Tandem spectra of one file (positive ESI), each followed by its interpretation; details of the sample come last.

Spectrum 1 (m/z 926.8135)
95.085:0.28 [C7H11+]
109.101:0.21 [C8H13+]
121.101:0.22 [C9H13+]
135.117:0.21 [C10H15+]
265.253:0.25 [C18H33O+]
339.289:0.14 [C21H39O3+]
601.519:0.28 [C39H69O4+]
603.535:0.59 [C39H71O4+]
627.535:1.00 [C41H71O4+]
629.550:0.42 [C41H73O4+]
Interpretation: Lipid: TG 56:5 (C59H104O6, [M+NH4]+). RT = 1668 s

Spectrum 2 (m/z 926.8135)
577.539:0.07
578.564:0.07 [C41H72N+]
599.535:0.06
601.555:0.12 [C40H73O3+]
603.536:0.30 [C39H71O4+]
627.530:0.53
629.565:0.16
653.561:0.06
891.821:0.09
909.768:1.00
Interpretation: triacylglycerol; TG 56:5; C59H104O6; [M+NH4]+. Only the total of carbons and double bonds is known. RT = 1668 s

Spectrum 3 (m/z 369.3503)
95.085:0.08 [C7H11+]
109.101:0.11 [C8H13+]
135.117:0.15 [C10H15+]
147.117:0.21 [C11H15+]
149.133:0.09 [C11H17+]
161.133:0.20 [C12H17+]
175.148:0.10 [C13H19+ (C14H26 lost)]
215.180:0.08 [C16H23+ (C11H22 lost)]
243.211:0.08 [C18H27+ (C9H18 lost)]
369.352:1.00 [precursor]
Interpretation: The ion is C27H45+. Class: Steroids and steroid derivatives. (p = 1.00). RT = 1671 s

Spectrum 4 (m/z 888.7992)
95.085:0.16 [C7H11+]
97.101:0.08 [C7H13+]
109.101:0.11 [C8H13+]
121.101:0.09 [C9H13+]
135.117:0.10 [C10H15+]
265.253:0.16 [C18H33O+]
589.519:1.00 [C38H69O4+]
591.535:0.34 [C38H71O4+]
601.519:0.28 [C39H69O4+]
603.535:0.37 [C39H71O4+]
Interpretation: [M+NH4]+ of TG 53:3, C56H102O6 (rule-based lipid annotation). Sum composition; the individual chains are not resolved. RT = 1672 s

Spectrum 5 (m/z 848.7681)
95.085:0.19 [C7H11+]
109.101:0.14 [C8H13+]
121.101:0.08 [C9H13+]
123.117:0.10 [C9H15+]
239.237:0.13 [C16H31O+]
313.274:0.20 [C19H37O3+]
549.489:0.38 [C35H65O4+]
551.504:0.64 [C35H67O4+]
575.503:1.00 [C37H67O4+]
577.520:0.34 [C37H69O4+]
Interpretation: Level 3: TG 50:2 | C53H98O6 | [M+NH4]+. Sum composition; the individual chains are not resolved. RT = 1674 s

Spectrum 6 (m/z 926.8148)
95.085:0.51 [C7H11+]
109.101:0.32 [C8H13+]
121.101:0.37 [C9H13+]
135.117:0.31 [C10H15+]
265.253:0.34 [C18H33O+]
339.289:0.54 [C21H39O3+]
577.520:1.00 [C37H69O4+]
603.535:0.74 [C39H71O4+]
627.535:0.98 [C41H71O4+]
653.551:0.68 [C43H73O4+]
Interpretation: Level 3: TG 56:5 | C59H104O6 | [M+NH4]+. Sum composition; the individual chains are not resolved. RT = 1678 s

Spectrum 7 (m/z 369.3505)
109.101:0.06 [C8H13+]
135.117:0.11 [C10H15+]
147.117:0.13 [C11H15+]
149.133:0.06 [C11H17+]
161.133:0.14 [C12H17+]
175.148:0.07 [C13H19+ (C14H26 lost)]
215.179:0.06 [C16H23+ (C11H22 lost)]
243.211:0.05 [C18H27+ (C9H18 lost)]
259.242:0.05 [C19H31+ (C8H14 lost)]
369.352:1.00 [precursor]
Interpretation: The ion is C27H45+. Class: Steroids and steroid derivatives. (p = 1.00). RT = 1680 s

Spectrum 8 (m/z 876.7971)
95.085:0.08 [C7H11+]
109.101:0.08 [C8H13+]
265.252:0.17 [C18H33O+]
266.999:0.05
285.734:0.05
339.293:0.07
462.019:0.05
575.498:0.07
577.519:1.00 [C37H69O4+]
603.536:0.60 [C39H71O4+]
Interpretation: [M+NH4]+ of TG 52:2, C55H102O6 (rule-based lipid annotation). Only the total of carbons and double bonds is known. RT = 1681 s

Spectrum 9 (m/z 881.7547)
95.085:0.01 [C7H11+]
109.101:0.01 [C8H13+]
135.117:0.01 [C10H15+]
239.237:0.01 [C16H31O+]
265.253:0.02 [C18H33O+]
577.520:0.16 [C37H69O4+]
599.502:0.17
603.535:0.09 [C39H71O4+]
625.517:0.10 [C39H70NaO4+]
881.757:1.00 [precursor]
Interpretation: Likely formula C55H102O6 ([M+Na]+, ion C55H102NaO6+). (p = 0.98). RT = 1685 s

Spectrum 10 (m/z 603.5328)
95.085:0.61 [C7H11+]
97.101:0.32 [C7H13+]
109.101:0.40 [C8H13+]
121.101:0.46 [C9H13+]
123.117:0.17 [C9H15+]
135.117:0.46 [C10H15+]
149.132:0.24 [C11H17+]
247.242:0.21 [C18H31+]
265.253:0.44 [C18H33O+]
603.535:1.00 [precursor]
Interpretation: The ion is C39H71O4+. Class: Glycerolipids. (p = 1.00). RT = 1686 s

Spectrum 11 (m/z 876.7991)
95.085:0.10 [C7H11+]
97.101:0.06 [C7H13+]
109.101:0.07 [C8H13+]
121.101:0.05 [C9H13+]
135.117:0.07 [C10H15+]
239.237:0.06 [C16H31O+]
265.253:0.15 [C18H33O+]
575.504:0.06 [C37H67O4+]
577.519:1.00 [C37H69O4+]
603.535:0.57 [C39H71O4+]
Interpretation: triacylglycerol; TG 52:2; C55H102O6; [M+NH4]+. RT = 1689 s

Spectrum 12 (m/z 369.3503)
95.085:0.08 [C7H11+]
109.101:0.09 [C8H13+]
135.117:0.15 [C10H15+]
147.117:0.20 [C11H15+]
149.133:0.09 [C11H17+]
161.133:0.19 [C12H17+]
175.148:0.10 [C13H19+ (C14H26 lost)]
215.179:0.08 [C16H23+ (C11H22 lost)]
243.211:0.08 [C18H27+ (C9H18 lost)]
369.351:1.00 [precursor]
Interpretation: The ion is C27H45+. (p = 1.00). RT = 1690 s

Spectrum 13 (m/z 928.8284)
95.085:0.24 [C7H11+]
109.101:0.17 [C8H13+]
121.101:0.15 [C9H13+]
123.117:0.11 [C9H15+]
135.117:0.15 [C10H15+]
265.252:0.19 [C18H33O+]
601.519:0.46 [C39H69O4+]
603.535:0.41 [C39H71O4+]
629.550:1.00 [C41H73O4+]
631.566:0.57 [C41H75O4+]
Interpretation: triacylglycerol; TG 56:4; C59H106O6; [M+NH4]+. RT = 1691 s

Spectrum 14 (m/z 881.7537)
265.253:0.02 [C18H33O+]
575.503:0.03 [C37H67O4+]
577.519:0.13 [C37H69O4+]
579.533:0.02
597.485:0.03 [C37H66NaO4+]
599.501:0.13
601.517:0.02
603.535:0.09 [C39H71O4+]
625.516:0.11 [C39H70NaO4+]
881.757:1.00 [precursor]
Interpretation: Likely formula C55H102O6 ([M+Na]+, ion C55H102NaO6+). Class: Glycerolipids. (p = 0.94). RT = 1694 s

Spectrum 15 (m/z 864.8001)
95.085:0.20 [C7H11+]
97.101:0.09 [C7H13+]
109.101:0.13 [C8H13+]
123.117:0.09 [C9H15+]
239.237:0.09 [C16H31O+]
265.253:0.13 [C18H33O+]
563.503:0.09 [C36H67O4+]
565.519:1.00 [C36H69O4+]
577.519:0.77 [C37H69O4+]
591.535:0.88 [C38H71O4+]
Interpretation: Level 3: TG 51:1 | C54H102O6 | [M+NH4]+. RT = 1696 s

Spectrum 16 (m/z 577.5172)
95.085:0.59 [C7H11+]
97.101:0.25 [C7H13+]
109.101:0.43 [C8H13+]
121.101:0.25 [C9H13+]
123.117:0.20 [C9H15+]
135.117:0.24 [C10H15+]
149.132:0.12 [C11H17+]
239.237:0.15 [C16H31O+]
265.253:0.21 [C18H33O+]
577.519:1.00 [precursor]
Interpretation: The ion is C37H69O4+. Class: Glycerolipids. (p = 1.00). RT = 1696 s

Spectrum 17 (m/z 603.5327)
95.085:0.59 [C7H11+]
97.101:0.28 [C7H13+]
109.101:0.41 [C8H13+]
121.101:0.35 [C9H13+]
123.117:0.20 [C9H15+]
135.117:0.33 [C10H15+]
149.133:0.18 [C11H17+]
247.242:0.15 [C18H31+]
265.253:0.28 [C18H33O+]
603.535:1.00 [precursor]
Interpretation: The ion is C39H71O4+. Class: Glycerolipids. (p = 1.00). RT = 1699 s

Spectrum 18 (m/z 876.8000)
95.085:0.13 [C7H11+]
109.101:0.11 [C8H13+]
121.101:0.07 [C9H13+]
135.117:0.08 [C10H15+]
265.253:0.15 [C18H33O+]
313.273:0.07 [C19H37O3+]
575.503:0.20 [C37H67O4+]
577.519:1.00 [C37H69O4+]
579.534:0.22 [C37H71O4+]
603.535:0.64 [C39H71O4+]
Interpretation: [M+NH4]+ of TG 52:2, C55H102O6 (rule-based lipid annotation). RT = 1700 s

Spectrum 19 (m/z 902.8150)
95.085:0.17 [C7H11+]
109.101:0.12 [C8H13+]
121.101:0.10 [C9H13+]
135.117:0.10 [C10H15+]
265.253:0.16 [C18H33O+]
339.289:0.10 [C21H39O3+]
601.519:0.39 [C39H69O4+]
603.535:1.00 [C39H71O4+]
605.550:0.37 [C39H73O4+]
629.552:0.07 [C41H73O4+]
Interpretation: Level 3: TG 54:3 | C57H104O6 | [M+NH4]+. RT = 1700 s

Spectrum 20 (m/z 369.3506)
109.101:0.10 [C8H13+]
135.117:0.15 [C10H15+]
147.117:0.21 [C11H15+]
149.133:0.10 [C11H17+]
161.133:0.22 [C12H17+]
175.148:0.11 [C13H19+ (C14H26 lost)]
215.180:0.09 [C16H23+ (C11H22 lost)]
243.211:0.08 [C18H27+ (C9H18 lost)]
259.242:0.08 [C19H31+ (C8H14 lost)]
369.352:1.00 [precursor]
Interpretation: The ion is C27H45+. (p = 1.00). RT = 1700 s

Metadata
MS platform: LTQ Velos ETD
Method: LC-MS/MS lipidomics positive mode
Run type: pooled QC
Data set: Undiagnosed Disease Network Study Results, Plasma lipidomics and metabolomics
